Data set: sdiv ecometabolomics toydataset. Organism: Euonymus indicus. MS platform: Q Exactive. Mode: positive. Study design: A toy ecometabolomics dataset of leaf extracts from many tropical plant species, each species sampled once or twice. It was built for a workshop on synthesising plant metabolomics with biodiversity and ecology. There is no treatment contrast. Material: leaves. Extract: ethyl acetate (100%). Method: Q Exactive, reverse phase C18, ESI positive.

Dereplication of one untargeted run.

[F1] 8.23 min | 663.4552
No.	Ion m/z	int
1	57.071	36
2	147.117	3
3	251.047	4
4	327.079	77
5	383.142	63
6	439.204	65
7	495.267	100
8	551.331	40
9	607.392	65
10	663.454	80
Unknown.

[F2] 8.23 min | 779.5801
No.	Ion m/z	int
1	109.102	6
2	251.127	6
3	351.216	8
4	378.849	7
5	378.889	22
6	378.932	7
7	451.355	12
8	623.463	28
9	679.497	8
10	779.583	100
Unassigned.

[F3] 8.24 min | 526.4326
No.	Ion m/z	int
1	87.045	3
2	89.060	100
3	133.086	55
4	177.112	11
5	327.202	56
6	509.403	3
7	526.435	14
Ion C27H60NO8+, likely [M+NH4]+ of C27H56O8; structure open. Likely class: Organooxygen compounds.
Assigned peaks: 327.202 C14H31O8+ (loss of C13H29N) | 526.435 precursor
Chance of each structure for C27H56O8 [M+NH4]+: CCCCCCCCCCCCCOCCOCCOCCOCCOCCOCCOCCO 0.19 | CCCCCCCCCCCC(C)OCCOCCOCCOCCOCCOCCOCCO (in silico) 0.10 | other 0.71

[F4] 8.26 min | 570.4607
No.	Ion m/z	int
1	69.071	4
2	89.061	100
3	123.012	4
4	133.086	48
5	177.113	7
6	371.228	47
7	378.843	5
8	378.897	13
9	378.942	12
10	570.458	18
Ion C29H64NO9+, likely [M+NH4]+ of C29H60O9; structure open. Likely class: Organooxygen compounds.
Assigned peaks: 89.061 C4H9O2+ | 133.086 C6H13O3+ | 177.113 C8H17O4+ | 371.228 C16H35O9+ (loss of C13H29N) | 570.458 precursor
Chance of each structure for C29H60O9 [M+NH4]+: CCCCCCCCCCCC(C)OCCOCCOCCOCCOCCOCCOCCOCCO 0.26 | CCCCCCCCCCCCCOCCOCCOCCOCCOCCOCCOCCOCCO 0.14 | CCCCCCCCCCC(CC)OCCOCCOCCOCCOCCOCCOCCOCCO (in silico) 0.04 | CCCCCCC(CCCCCC)OCCOCCOCCOCCOCCOCCOCCOCCO (in silico) 0.03 | other 0.53

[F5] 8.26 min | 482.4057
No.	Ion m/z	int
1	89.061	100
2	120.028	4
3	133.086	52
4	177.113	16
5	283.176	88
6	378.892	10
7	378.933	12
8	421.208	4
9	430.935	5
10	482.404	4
Ion C25H56NO7+, likely [M+NH4]+ of C25H52O7; structure open. Likely class: Organooxygen compounds.
Assigned peaks: 283.176 C12H27O7+ (loss of C13H29N) | 482.404 precursor
Chance of each structure for C25H52O7 [M+NH4]+: CCCCCCCCCCCCCOCCOCCOCCOCCOCCOCCO 0.28 | CCCCCCCCCCCC(C)OCCOCCOCCOCCOCCOCCO (in silico) 0.06 | other 0.66

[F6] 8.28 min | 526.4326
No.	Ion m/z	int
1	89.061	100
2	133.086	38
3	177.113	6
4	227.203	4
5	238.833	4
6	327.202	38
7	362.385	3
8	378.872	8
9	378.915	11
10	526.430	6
Ion C27H60NO8+, likely [M+NH4]+ of C27H56O8; structure open. Likely class: Organooxygen compounds.
Assigned peaks: 327.202 C14H31O8+ (loss of C13H29N) | 526.430 precursor
Chance of each structure for C27H56O8 [M+NH4]+: CCCCCCCCCCCCCOCCOCCOCCOCCOCCOCCOCCO 0.19 | CCCCCCCCCCCC(C)OCCOCCOCCOCCOCCOCCOCCO (in silico) 0.10 | other 0.71

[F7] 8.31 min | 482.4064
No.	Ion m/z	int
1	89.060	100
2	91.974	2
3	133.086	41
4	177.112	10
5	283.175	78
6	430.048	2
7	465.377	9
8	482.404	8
Ion C25H56NO7+, likely [M+NH4]+ of C25H52O7; structure open. Likely class: Organooxygen compounds.
Assigned peaks: 283.175 C12H27O7+ (loss of C13H29N) | 482.404 precursor
Chance of each structure for C25H52O7 [M+NH4]+: CCCCCCCCCCCCCOCCOCCOCCOCCOCCOCCO 0.28 | CCCCCCCCCCCC(C)OCCOCCOCCOCCOCCOCCO (in silico) 0.06 | other 0.66

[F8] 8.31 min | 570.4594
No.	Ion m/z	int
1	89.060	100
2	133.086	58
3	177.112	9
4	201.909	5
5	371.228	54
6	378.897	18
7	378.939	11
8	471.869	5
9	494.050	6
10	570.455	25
Ion C29H64NO9+, likely [M+NH4]+ of C29H60O9; structure open. Likely class: Organooxygen compounds.
Assigned peaks: 89.060 C4H9O2+ | 133.086 C6H13O3+ | 177.112 C8H17O4+ | 371.228 C16H35O9+ (loss of C13H29N) | 570.455 precursor
Chance of each structure for C29H60O9 [M+NH4]+: CCCCCCCCCCCC(C)OCCOCCOCCOCCOCCOCCOCCOCCO 0.26 | CCCCCCCCCCCCCOCCOCCOCCOCCOCCOCCOCCOCCO 0.14 | CCCCCCCCCCC(CC)OCCOCCOCCOCCOCCOCCOCCOCCO (in silico) 0.04 | CCCCCCC(CCCCCC)OCCOCCOCCOCCOCCOCCOCCOCCO (in silico) 0.03 | other 0.53

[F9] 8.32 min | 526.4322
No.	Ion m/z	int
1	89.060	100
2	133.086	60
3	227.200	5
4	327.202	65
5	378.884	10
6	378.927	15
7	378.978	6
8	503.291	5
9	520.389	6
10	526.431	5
Ion C27H60NO8+, likely [M+NH4]+ of C27H56O8; structure open. Likely class: Organooxygen compounds.
Assigned peaks: 327.202 C14H31O8+ (loss of C13H29N) | 526.431 precursor
Chance of each structure for C27H56O8 [M+NH4]+: CCCCCCCCCCCCCOCCOCCOCCOCCOCCOCCOCCO 0.30 | CC(C)CCCCCCCCCCOCCOCCOCCOCCOCCOCCOCCO 0.07 | CCCCCCCCCCCC(C)OCCOCCOCCOCCOCCOCCOCCO (in silico) 0.04 | other 0.59

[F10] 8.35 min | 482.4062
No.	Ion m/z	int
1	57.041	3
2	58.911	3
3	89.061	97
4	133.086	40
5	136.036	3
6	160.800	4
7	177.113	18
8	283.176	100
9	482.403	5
Ion C25H56NO7+, likely [M+NH4]+ of C25H52O7; structure open. Likely class: Organooxygen compounds.
Assigned peaks: 283.176 C12H27O7+ (loss of C13H29N) | 482.403 precursor
Chance of each structure for C25H52O7 [M+NH4]+: CCCCCCCCCCCCCOCCOCCOCCOCCOCCOCCO 0.28 | CCCCCCCCCCCC(C)OCCOCCOCCOCCOCCOCCO (in silico) 0.06 | other 0.66

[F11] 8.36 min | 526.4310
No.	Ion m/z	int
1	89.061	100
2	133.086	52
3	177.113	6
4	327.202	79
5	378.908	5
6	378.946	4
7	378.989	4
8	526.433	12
Ion C27H60NO8+, likely [M+NH4]+ of C27H56O8; structure open. Likely class: Organooxygen compounds.
Assigned peaks: 327.202 C14H31O8+ (loss of C13H29N) | 526.433 precursor
Chance of each structure for C27H56O8 [M+NH4]+: CCCCCCCCCCCCCOCCOCCOCCOCCOCCOCCOCCO 0.19 | CCCCCCCCCCCC(C)OCCOCCOCCOCCOCCOCCOCCO (in silico) 0.10 | other 0.71

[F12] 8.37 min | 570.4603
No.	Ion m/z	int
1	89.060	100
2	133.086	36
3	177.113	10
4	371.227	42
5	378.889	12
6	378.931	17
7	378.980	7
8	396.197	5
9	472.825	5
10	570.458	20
Ion C29H64NO9+, likely [M+NH4]+ of C29H60O9; structure open. Likely class: Organooxygen compounds.
Assigned peaks: 89.060 C4H9O2+ | 133.086 C6H13O3+ | 177.113 C8H17O4+ | 570.458 precursor
Chance of each structure for C29H60O9 [M+NH4]+: CCCCCCCCCCCC(C)OCCOCCOCCOCCOCCOCCOCCOCCO 0.26 | CCCCCCCCCCCCCOCCOCCOCCOCCOCCOCCOCCOCCO 0.14 | CCCCCCCCCCC(CC)OCCOCCOCCOCCOCCOCCOCCOCCO (in silico) 0.04 | CCCCCCC(CCCCCC)OCCOCCOCCOCCOCCOCCOCCOCCO (in silico) 0.03 | other 0.53

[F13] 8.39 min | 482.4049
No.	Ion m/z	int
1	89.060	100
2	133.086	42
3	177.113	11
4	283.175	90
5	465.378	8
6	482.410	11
Ion C25H56NO7+, likely [M+NH4]+ of C25H52O7; structure open. Likely class: Organooxygen compounds.
Chance of each structure for C25H52O7 [M+NH4]+: CCCCCCCCCCCCCOCCOCCOCCOCCOCCOCCO 0.28 | CCCCCCCCCCCC(C)OCCOCCOCCOCCOCCOCCO (in silico) 0.06 | other 0.66

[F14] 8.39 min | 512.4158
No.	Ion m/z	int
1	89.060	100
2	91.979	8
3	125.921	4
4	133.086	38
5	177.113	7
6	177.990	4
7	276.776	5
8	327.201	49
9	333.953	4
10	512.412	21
Ion C26H58NO8+, likely [M+NH4]+ of C26H54O8; structure open. Likely class: Organooxygen compounds.
Assigned peaks: 89.060 C4H9O2+ | 133.086 C6H13O3+ | 177.113 C8H17O4+ | 512.412 precursor
Chance of each structure for C26H54O8 [M+NH4]+: Dodecylheptaglycol, CCCCCCCCCCCCOCCOCCOCCOCCOCCOCCOCCO 0.30 | CCCCCCCCCCC(C)OCCOCCOCCOCCOCCOCCOCCO (in silico) 0.05 | other 0.65

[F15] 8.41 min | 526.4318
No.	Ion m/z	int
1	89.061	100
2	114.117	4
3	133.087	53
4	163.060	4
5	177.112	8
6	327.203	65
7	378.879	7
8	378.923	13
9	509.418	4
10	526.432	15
Ion C27H60NO8+, likely [M+NH4]+ of C27H56O8; structure open. Likely class: Organooxygen compounds.
Assigned peaks: 163.060 C6H11O5+ | 327.203 C14H31O8+ (loss of C13H29N) | 526.432 precursor
Chance of each structure for C27H56O8 [M+NH4]+: CCCCCCCCCCCCCOCCOCCOCCOCCOCCOCCOCCO 0.19 | CCCCCCCCCCCC(C)OCCOCCOCCOCCOCCOCCOCCO (in silico) 0.10 | other 0.71

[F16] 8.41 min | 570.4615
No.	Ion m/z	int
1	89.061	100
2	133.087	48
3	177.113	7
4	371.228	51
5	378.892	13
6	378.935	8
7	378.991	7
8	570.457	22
Unassigned.

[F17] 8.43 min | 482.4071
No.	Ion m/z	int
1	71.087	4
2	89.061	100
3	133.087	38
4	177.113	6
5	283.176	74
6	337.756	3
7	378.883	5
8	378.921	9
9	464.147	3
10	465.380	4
Ion C25H56NO7+, likely [M+NH4]+ of C25H52O7; structure open. Likely class: Organooxygen compounds.
Assigned peaks: 283.176 C12H27O7+ (loss of C13H29N) | 465.380 C25H53O7+ (loss of NH3)
Chance of each structure for C25H52O7 [M+NH4]+: CCCCCCCCCCCCCOCCOCCOCCOCCOCCOCCO 0.28 | CCCCCCCCCCCC(C)OCCOCCOCCOCCOCCOCCO (in silico) 0.06 | other 0.66

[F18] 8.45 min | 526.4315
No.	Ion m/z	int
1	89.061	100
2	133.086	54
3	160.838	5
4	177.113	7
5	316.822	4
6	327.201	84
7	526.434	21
Ion C27H60NO8+, likely [M+NH4]+ of C27H56O8; structure open. Likely class: Organooxygen compounds.
Chance of each structure for C27H56O8 [M+NH4]+: CCCCCCCCCCCCCOCCOCCOCCOCCOCCOCCOCCO 0.19 | CCCCCCCCCCCC(C)OCCOCCOCCOCCOCCOCCOCCO (in silico) 0.10 | other 0.71

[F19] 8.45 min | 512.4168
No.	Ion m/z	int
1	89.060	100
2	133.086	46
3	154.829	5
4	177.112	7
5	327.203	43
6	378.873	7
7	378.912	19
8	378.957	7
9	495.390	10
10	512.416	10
Ion C26H58NO8+, likely [M+NH4]+ of C26H54O8; structure open. Likely class: Organooxygen compounds.
Assigned peaks: 89.060 C4H9O2+ | 133.086 C6H13O3+ | 177.112 C8H17O4+ | 327.203 C14H31O8+ (loss of C12H27N) | 495.390 C26H55O8+ (loss of NH3) | 512.416 precursor
Chance of each structure for C26H54O8 [M+NH4]+: Dodecylheptaglycol, CCCCCCCCCCCCOCCOCCOCCOCCOCCOCCOCCO 0.30 | CCCCCCCCCCC(C)OCCOCCOCCOCCOCCOCCOCCO (in silico) 0.05 | other 0.65

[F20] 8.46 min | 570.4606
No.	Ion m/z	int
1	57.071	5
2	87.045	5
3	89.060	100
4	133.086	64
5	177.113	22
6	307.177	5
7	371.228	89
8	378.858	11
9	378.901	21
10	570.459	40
Ion C29H64NO9+, likely [M+NH4]+ of C29H60O9; structure open. Likely class: Organooxygen compounds.
Assigned peaks: 57.071 C4H9+ | 87.045 C4H7O2+ | 89.060 C4H9O2+ | 133.086 C6H13O3+ | 177.113 C8H17O4+ | 307.177 C14H27O7+ | 371.228 C16H35O9+ (loss of C13H29N) | 570.459 precursor
Chance of each structure for C29H60O9 [M+NH4]+: CCCCCCCCCCCC(C)OCCOCCOCCOCCOCCOCCOCCOCCO 0.26 | CCCCCCCCCCCCCOCCOCCOCCOCCOCCOCCOCCOCCO 0.14 | CCCCCCCCCCC(CC)OCCOCCOCCOCCOCCOCCOCCOCCO (in silico) 0.04 | CCCCCCC(CCCCCC)OCCOCCOCCOCCOCCOCCOCCOCCO (in silico) 0.03 | other 0.53

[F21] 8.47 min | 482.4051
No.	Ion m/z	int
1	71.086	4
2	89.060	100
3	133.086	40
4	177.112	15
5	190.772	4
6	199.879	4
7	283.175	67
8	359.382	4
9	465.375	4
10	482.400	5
Ion C25H56NO7+, likely [M+NH4]+ of C25H52O7; structure open. Likely class: Organooxygen compounds.
Assigned peaks: 71.086 C5H11+ | 283.175 C12H27O7+ (loss of C13H29N)
Chance of each structure for C25H52O7 [M+NH4]+: CCCCCCCCCCCCCOCCOCCOCCOCCOCCOCCO 0.28 | CCCCCCCCCCCC(C)OCCOCCOCCOCCOCCOCCO (in silico) 0.06 | other 0.66

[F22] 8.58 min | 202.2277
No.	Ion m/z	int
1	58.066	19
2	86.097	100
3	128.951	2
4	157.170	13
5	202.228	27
Composition C11H28N3+; not identified further. Likely class: Organonitrogen compounds.
Assigned peaks: 58.066 C3H8N+ (loss of C8H20N2) | 86.097 C5H12N+ (loss of C6H16N2) | 157.170 C9H21N2+ (loss of C2H7N) | 202.228 precursor
Chance of each structure for C11H27N3 [M+H]+: 2,6,10-Trimethyl-2,6,10-triazaundecane, CN(C)CCCN(C)CCCN(C)C 0.37 | other 0.63

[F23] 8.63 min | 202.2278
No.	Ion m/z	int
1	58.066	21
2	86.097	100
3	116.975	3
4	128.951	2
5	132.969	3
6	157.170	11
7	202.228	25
Composition C11H28N3+; not identified further. Likely class: Organonitrogen compounds.
Assigned peaks: 58.066 C3H8N+ (loss of C8H20N2) | 86.097 C5H12N+ (loss of C6H16N2) | 157.170 C9H21N2+ (loss of C2H7N) | 202.228 precursor
Chance of each structure for C11H27N3 [M+H]+: 2,6,10-Trimethyl-2,6,10-triazaundecane, CN(C)CCCN(C)CCCN(C)C 0.37 | other 0.63

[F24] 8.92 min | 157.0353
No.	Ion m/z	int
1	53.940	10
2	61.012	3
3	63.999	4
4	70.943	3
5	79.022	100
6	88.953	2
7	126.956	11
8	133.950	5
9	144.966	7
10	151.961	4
Composition C4H13O2S2+; not identified further.
Assigned peaks: 79.022 C2H7OS+ (loss of C2H6OS)
